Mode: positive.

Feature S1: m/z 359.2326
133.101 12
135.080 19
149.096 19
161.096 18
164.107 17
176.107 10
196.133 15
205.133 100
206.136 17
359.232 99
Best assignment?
Composition C21H31N2O3+; not identified further. Retention 4.7 min.
Peaks: m/z 359.232 C21H31N2O3+ precursor | m/z 205.133 C12H17N2O+ | m/z 196.133 C11H18NO2+ | m/z 176.107 C11H14NO+ | m/z 164.107 C10H14NO+ | m/z 161.096 C11H13O+ | m/z 149.096 C10H13O+ | m/z 135.080 C9H11O+ | m/z 133.101 C10H13+

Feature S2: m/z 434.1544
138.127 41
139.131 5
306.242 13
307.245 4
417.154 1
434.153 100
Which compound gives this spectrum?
Unknown. Retention 4.9 min.

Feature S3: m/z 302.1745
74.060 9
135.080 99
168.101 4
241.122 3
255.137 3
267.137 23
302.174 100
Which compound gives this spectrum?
Composition C18H24NO3+; not identified further. Class: Benzene and substituted derivatives. Retention 5.0 min.
Peaks: m/z 302.174 C18H24NO3+ precursor | m/z 267.137 C18H19O2+ loss of H2O + NH3 | m/z 135.080 C9H11O+ | m/z 74.060 C3H8NO+

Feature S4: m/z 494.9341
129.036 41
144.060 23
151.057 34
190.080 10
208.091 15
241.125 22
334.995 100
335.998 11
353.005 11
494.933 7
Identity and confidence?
No annotation. Retention 5.0 min.

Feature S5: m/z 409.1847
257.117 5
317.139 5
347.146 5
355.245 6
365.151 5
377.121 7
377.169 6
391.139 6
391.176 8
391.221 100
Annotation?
No annotation. Retention 5.2 min.

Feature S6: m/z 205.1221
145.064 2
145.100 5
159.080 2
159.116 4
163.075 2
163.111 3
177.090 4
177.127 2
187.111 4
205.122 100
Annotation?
Composition C13H17O2+; not identified further. Retention 5.3 min.
Peaks: m/z 205.122 C13H17O2+ precursor | m/z 187.111 C13H15O+ loss of H2O | m/z 177.127 C12H17O+ loss of CO | m/z 177.090 C11H13O2+ loss of C2H4 | m/z 163.111 C11H15O+ loss of C2H2O | m/z 163.075 C10H11O2+ loss of C3H6 | m/z 159.116 C12H15+ loss of CH2O2 | m/z 159.080 C11H11O+ loss of C2H6O | m/z 145.100 C11H13+ loss of C2H4O2 | m/z 145.064 C10H9O+ loss of C3H8O

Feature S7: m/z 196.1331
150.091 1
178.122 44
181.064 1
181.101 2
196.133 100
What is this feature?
Composition C11H18NO2+; not identified further. Retention 5.3 min.
Peaks: m/z 196.133 C11H18NO2+ precursor | m/z 178.122 C11H16NO+ loss of H2O

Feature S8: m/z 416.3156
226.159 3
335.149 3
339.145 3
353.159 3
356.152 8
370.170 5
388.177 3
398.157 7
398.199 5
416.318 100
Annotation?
Unassigned. Retention 5.4 min.

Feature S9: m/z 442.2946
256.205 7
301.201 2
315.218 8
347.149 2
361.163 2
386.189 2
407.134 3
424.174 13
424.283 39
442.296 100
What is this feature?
No annotation. Retention 5.4 min.

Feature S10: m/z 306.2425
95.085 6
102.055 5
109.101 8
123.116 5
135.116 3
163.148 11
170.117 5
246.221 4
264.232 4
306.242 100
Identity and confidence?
Composition C19H32NO2+; not identified further. Retention 5.5 min.
Peaks: m/z 306.242 C19H32NO2+ precursor | m/z 264.232 C17H30NO+ loss of C2H2O | m/z 246.221 C17H28N+ loss of C2H4O2 | m/z 170.117 C9H16NO2+ | m/z 163.148 C12H19+ | m/z 135.116 C10H15+ | m/z 123.116 C9H15+ | m/z 109.101 C8H13+ | m/z 102.055 C4H8NO2+ | m/z 95.085 C7H11+

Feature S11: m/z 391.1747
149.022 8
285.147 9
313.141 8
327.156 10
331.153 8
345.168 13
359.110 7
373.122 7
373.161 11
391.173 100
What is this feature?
Likely formula C21H26O7 ([M+H]+, ion C21H27O7+). Retention 5.6 min.
Peaks: m/z 391.173 C21H27O7+ precursor | m/z 345.168 C20H25O5+ loss of CH2O2 | m/z 331.153 C19H23O5+ loss of C2H4O2 | m/z 285.147 C18H21O3+ | m/z 149.022 C8H5O3+

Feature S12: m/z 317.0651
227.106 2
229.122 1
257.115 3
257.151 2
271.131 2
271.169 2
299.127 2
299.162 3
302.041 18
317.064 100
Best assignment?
Composition C16H13O7+; not identified further. Retention 5.6 min.
Peaks: m/z 317.064 C16H13O7+ precursor | m/z 302.041 C15H10O7+•

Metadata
Source given for the study: environmental samples
Acquired on: LTQ Orbitrap Elite
Material: seawater or river water
Latitude and longitude as deposited: 32.87 N, 117.26 W
Method: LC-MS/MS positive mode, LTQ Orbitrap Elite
Setting: pier ocean water
Extract: PPL solid-phase extraction
Study: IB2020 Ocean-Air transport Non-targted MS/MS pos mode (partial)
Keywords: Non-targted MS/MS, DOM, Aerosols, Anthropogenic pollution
